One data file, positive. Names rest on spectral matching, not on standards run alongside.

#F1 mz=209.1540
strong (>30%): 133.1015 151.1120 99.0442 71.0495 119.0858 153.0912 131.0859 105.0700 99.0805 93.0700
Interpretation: Composition C13H21O2+; not identified further. Retention time: 149 s.
Fragment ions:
71.0495: C4H7O+
93.0700: C7H9+
99.0442: C5H7O2+
99.0805: C6H11O+
105.0700: C8H9+
119.0858: C9H11+ (loss of C4H10O2)
131.0859: C10H11+ (loss of C3H10O2)
133.1015: C10H13+ (loss of C3H8O2)
151.1120: C10H15O+ (loss of C3H6O)
153.0912: C9H13O2+ (loss of C4H8)

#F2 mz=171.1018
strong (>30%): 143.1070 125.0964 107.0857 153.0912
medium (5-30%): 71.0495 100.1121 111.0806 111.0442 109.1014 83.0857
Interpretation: Composition C9H15O3+; not identified further. Retention time: 158 s.
Fragment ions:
71.0495: C4H7O+
83.0857: C6H11+ (loss of C3H4O3)
107.0857: C8H11+ (loss of CH2O2 + H2O)
109.1014: C8H13+ (loss of CH2O3)
111.0442: C6H7O2+ (loss of C3H8O)
111.0806: C7H11O+ (loss of C2H4O2)
125.0964: C8H13O+ (loss of CH2O2)
143.1070: C8H15O2+ (loss of CO)
153.0912: C9H13O2+ (loss of H2O)

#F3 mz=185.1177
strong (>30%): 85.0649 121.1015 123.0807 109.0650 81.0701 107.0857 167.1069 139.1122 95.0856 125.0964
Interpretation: Likely formula C10H16O3 ([M+H]+, ion C10H17O3+). Retention time: 152 s.
Fragment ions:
81.0701: C6H9+
85.0649: C5H9O+
95.0856: C7H11+ (loss of C3H6O3)
107.0857: C8H11+ (loss of C2H6O3)
109.0650: C7H9O+ (loss of C3H8O2)
121.1015: C9H13+ (loss of CH2O2 + H2O)
123.0807: C8H11O+ (loss of C2H6O2)
125.0964: C8H13O+ (loss of C2H4O2)
139.1122: C9H15O+ (loss of CH2O2)
167.1069: C10H15O2+ (loss of H2O)

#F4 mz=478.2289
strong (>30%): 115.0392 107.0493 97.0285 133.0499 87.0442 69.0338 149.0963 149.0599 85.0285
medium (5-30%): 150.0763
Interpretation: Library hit: CC(CCc1ccc(O)cc1)OC1OC(COC2OCC(O)(CO)C2O)C(O)C(O)C1O; C21H32O11; [M+NH4]+. Regioisomers cannot be ruled out by MS2. Class: Lipids and lipid-like molecules > Fatty Acyls. Retention time: 153 s.
Fragment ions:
69.0338: C4H5O+
85.0285: C4H5O2+
87.0442: C4H7O2+
97.0285: C5H5O2+
107.0493: C7H7O+
115.0392: C5H7O3+
133.0499: C5H9O4+
149.0599: C9H9O2+
149.0963: C10H13O+
150.0763: C5H12NO4+

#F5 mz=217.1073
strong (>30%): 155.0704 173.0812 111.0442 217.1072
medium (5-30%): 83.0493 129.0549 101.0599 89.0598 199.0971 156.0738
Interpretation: Composition C10H17O5+; not identified further. Retention time: 161 s.
Fragment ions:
83.0493: C5H7O+
89.0598: C4H9O2+
101.0599: C5H9O2+
111.0442: C6H7O2+
129.0549: C6H9O3+ (loss of C4H8O2)
155.0704: C8H11O3+ (loss of C2H6O2)
173.0812: C8H13O4+ (loss of C2H4O)
199.0971: C10H15O4+ (loss of H2O)
217.1072: C10H17O5+ precursor

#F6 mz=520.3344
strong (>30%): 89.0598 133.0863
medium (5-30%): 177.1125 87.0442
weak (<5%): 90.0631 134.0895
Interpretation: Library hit: undecaethylene glycol; C22H46O12; [M+NH4]+; OCCOCCOCCOCCOCCOCCOCCOCCOCCOCCOCCO. (Organooxygen compounds). Retention time: 160 s.
Fragment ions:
87.0442: C4H7O2+
89.0598: C4H9O2+ (*CCOCCO)
133.0863: C6H13O3+ (*CCOCCOCCO)
177.1125: C8H17O4+ (*CCOCCOCCOCCO)

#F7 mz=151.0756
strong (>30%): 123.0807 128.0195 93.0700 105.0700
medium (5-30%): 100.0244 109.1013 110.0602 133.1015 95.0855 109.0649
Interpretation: Composition C9H11O2+; not identified further. May be an in-source fragment. Retention time: 157 s.
Fragment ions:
93.0700: C7H9+ (loss of C2H2O2)
95.0855: C7H11+ (loss of C2O2)
105.0700: C8H9+ (loss of CH2O2)
109.0649: C7H9O+ (loss of C2H2O)
123.0807: C8H11O+ (loss of CO)

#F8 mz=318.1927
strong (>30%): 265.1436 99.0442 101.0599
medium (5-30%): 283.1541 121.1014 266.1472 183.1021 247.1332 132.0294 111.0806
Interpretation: Likely formula C15H24O6 ([M+NH4]+, ion C15H28NO6+). Retention time: 166 s.
Fragment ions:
99.0442: C5H7O2+
101.0599: C5H9O2+
111.0806: C7H11O+
121.1014: C9H13+
183.1021: C10H15O3+
247.1332: C15H19O3+ (loss of H9NO3)
265.1436: C15H21O4+ (loss of 2 H2O + NH3)
283.1541: C15H23O5+ (loss of H2O + NH3)

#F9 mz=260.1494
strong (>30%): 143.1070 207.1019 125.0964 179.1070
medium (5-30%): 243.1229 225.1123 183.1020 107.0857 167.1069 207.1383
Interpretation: Composition C12H22NO5+; not identified further. Retention time: 166 s.
Fragment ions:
107.0857: C8H11+
125.0964: C8H13O+
143.1070: C8H15O2+
167.1069: C10H15O2+ (loss of C2H7NO3)
179.1070: C11H15O2+ (loss of CH7NO3)
183.1020: C10H15O3+ (loss of C2H7NO2)
207.1019: C12H15O3+ (loss of 2 H2O + NH3)
225.1123: C12H17O4+ (loss of H2O + NH3)
243.1229: C12H19O5+ (loss of NH3)

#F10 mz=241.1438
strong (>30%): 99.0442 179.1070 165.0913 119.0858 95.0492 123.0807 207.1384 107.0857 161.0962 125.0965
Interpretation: Best ion formula, uncertain: C13H21O4+. Retention time: 161 s.
Fragment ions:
95.0492: C6H7O+
99.0442: C5H7O2+
107.0857: C8H11+
119.0858: C9H11+
123.0807: C8H11O+
125.0965: C8H13O+
161.0962: C11H13O+ (loss of C2H8O3)
165.0913: C10H13O2+ (loss of C3H8O2)
179.1070: C11H15O2+ (loss of C2H6O2)

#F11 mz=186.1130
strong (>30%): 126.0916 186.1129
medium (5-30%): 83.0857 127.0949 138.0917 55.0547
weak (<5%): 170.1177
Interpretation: Composition C9H16NO3+; not identified further. Retention time: 156 s.
Fragment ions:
55.0547: C4H7+
83.0857: C6H11+
126.0916: C7H12NO+ (loss of C2H4O2)
138.0917: C8H12NO+ (loss of CH4O2)
186.1129: C9H16NO3+ precursor

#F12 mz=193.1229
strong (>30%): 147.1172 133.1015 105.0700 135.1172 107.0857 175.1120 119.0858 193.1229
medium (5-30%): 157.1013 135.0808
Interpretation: Composition C12H17O2+; not identified further. Retention time: 154 s.
Fragment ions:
105.0700: C8H9+ (loss of C4H8O2)
107.0857: C8H11+ (loss of C4H6O2)
119.0858: C9H11+ (loss of C3H6O2)
133.1015: C10H13+ (loss of C2H4O2)
135.0808: C9H11O+ (loss of C3H6O)
135.1172: C10H15+ (loss of C2H2O2)
147.1172: C11H15+ (loss of CH2O2)
157.1013: C12H13+ (loss of 2 H2O)
175.1120: C12H15O+ (loss of H2O)
193.1229: C12H17O2+ precursor

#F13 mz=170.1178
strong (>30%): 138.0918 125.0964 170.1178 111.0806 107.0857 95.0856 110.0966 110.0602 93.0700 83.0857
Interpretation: Composition C9H16NO2+; not identified further. Retention time: 150 s.
Fragment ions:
83.0857: C6H11+ (loss of C3H5NO2)
93.0700: C7H9+ (loss of C2H7NO2)
95.0856: C7H11+ (loss of C2H5NO2)
107.0857: C8H11+ (loss of CH5NO2)
110.0602: C6H8NO+ (loss of C3H8O)
110.0966: C7H12N+ (loss of C2H4O2)
111.0806: C7H11O+ (loss of C2H5NO)
125.0964: C8H13O+ (loss of CH3NO)
138.0918: C8H12NO+ (loss of CH4O)
170.1178: C9H16NO2+ precursor

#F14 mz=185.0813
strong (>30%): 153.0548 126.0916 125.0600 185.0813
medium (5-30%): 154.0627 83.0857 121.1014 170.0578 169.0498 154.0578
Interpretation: Likely formula C9H12O4 ([M+H]+, ion C9H13O4+). Retention time: 159 s.
Fragment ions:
83.0857: C6H11+
125.0600: C7H9O2+ (loss of C2H4O2)
153.0548: C8H9O3+ (loss of CH4O)
154.0627: C8H10O3+•
169.0498: C8H9O4+ (loss of CH4)
185.0813: C9H13O4+ precursor
Possible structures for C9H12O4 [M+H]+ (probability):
2,4,5-trimethoxyphenol, COc1cc(OC)c(OC)cc1O, p=0.20
3,4,5-Trimethoxyphenol, COc1cc(O)cc(OC)c1OC, p=0.08
other, p=0.72

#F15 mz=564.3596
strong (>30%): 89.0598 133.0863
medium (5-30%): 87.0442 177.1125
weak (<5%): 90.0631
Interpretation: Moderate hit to dodecaethylene glycol, C(CO)OCCOCCOCCOCCOCCOCCOCCOCCOCCOCCOCCO; C24H50O13 as [M+NH4]+. The formula is firmer than the structure. (Organic oxygen compounds / Organooxygen compounds). Retention time: 164 s.
Fragment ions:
87.0442: C4H7O2+
89.0598: C4H9O2+
133.0863: C6H13O3+
177.1125: C8H17O4+

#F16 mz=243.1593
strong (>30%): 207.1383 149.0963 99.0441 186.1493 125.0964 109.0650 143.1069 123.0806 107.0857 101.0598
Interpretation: Precursor ion composition C13H23O4+; no structure assigned. Retention time: 151 s.
Fragment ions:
99.0441: C5H7O2+
101.0598: C5H9O2+
107.0857: C8H11+
109.0650: C7H9O+
123.0806: C8H11O+
125.0964: C8H13O+
143.1069: C8H15O2+
149.0963: C10H13O+ (loss of C3H10O3)
207.1383: C13H19O2+ (loss of 2 H2O)

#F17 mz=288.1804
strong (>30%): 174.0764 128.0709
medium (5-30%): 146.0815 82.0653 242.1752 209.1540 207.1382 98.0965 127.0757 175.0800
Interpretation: Likely formula C14H25NO5 ([M+H]+, ion C14H26NO5+). Likely class: Carboxylic acids and derivatives. Retention time: 151 s.
Fragment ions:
82.0653: C5H8N+
98.0965: C6H12N+
127.0757: C7H11O2+
128.0709: C6H10NO2+
146.0815: C6H12NO3+
174.0764: C7H12NO4+
207.1382: C13H19O2+ (loss of CH7NO3)
209.1540: C13H21O2+ (loss of CH5NO3)
242.1752: C13H24NO3+ (loss of CH2O2)

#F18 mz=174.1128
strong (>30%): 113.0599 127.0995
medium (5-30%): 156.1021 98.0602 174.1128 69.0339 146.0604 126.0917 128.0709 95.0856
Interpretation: Best ion formula, uncertain: C8H16NO3+. Retention time: 153 s.
Fragment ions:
69.0339: C4H5O+
95.0856: C7H11+ (loss of CH5NO3)
98.0602: C5H8NO+ (loss of C3H8O2)
113.0599: C6H9O2+ (loss of C2H7NO)
126.0917: C7H12NO+ (loss of CH4O2)
128.0709: C6H10NO2+ (loss of C2H6O)
156.1021: C8H14NO2+ (loss of H2O)
174.1128: C8H16NO3+ precursor

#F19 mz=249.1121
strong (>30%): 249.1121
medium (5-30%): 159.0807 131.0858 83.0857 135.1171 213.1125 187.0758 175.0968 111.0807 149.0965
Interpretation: Composition C14H17O4+; not identified further. Retention time: 159 s.
Fragment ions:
83.0857: C6H11+
111.0807: C7H11O+
131.0858: C10H11+
135.1171: C10H15+
149.0965: C10H13O+
159.0807: C11H11O+ (loss of C3H6O3)
187.0758: C12H11O2+ (loss of C2H6O2)
249.1121: C14H17O4+ precursor

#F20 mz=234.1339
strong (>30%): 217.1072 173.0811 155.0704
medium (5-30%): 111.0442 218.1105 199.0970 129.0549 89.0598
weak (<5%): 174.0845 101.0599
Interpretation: Composition C10H20NO5+; not identified further. Retention time: 161 s.
Fragment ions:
89.0598: C4H9O2+
101.0599: C5H9O2+
111.0442: C6H7O2+
129.0549: C6H9O3+
155.0704: C8H11O3+ (loss of C2H9NO2)
173.0811: C8H13O4+ (loss of C2H7NO)
199.0970: C10H15O4+ (loss of H2O + NH3)
217.1072: C10H17O5+ (loss of NH3)
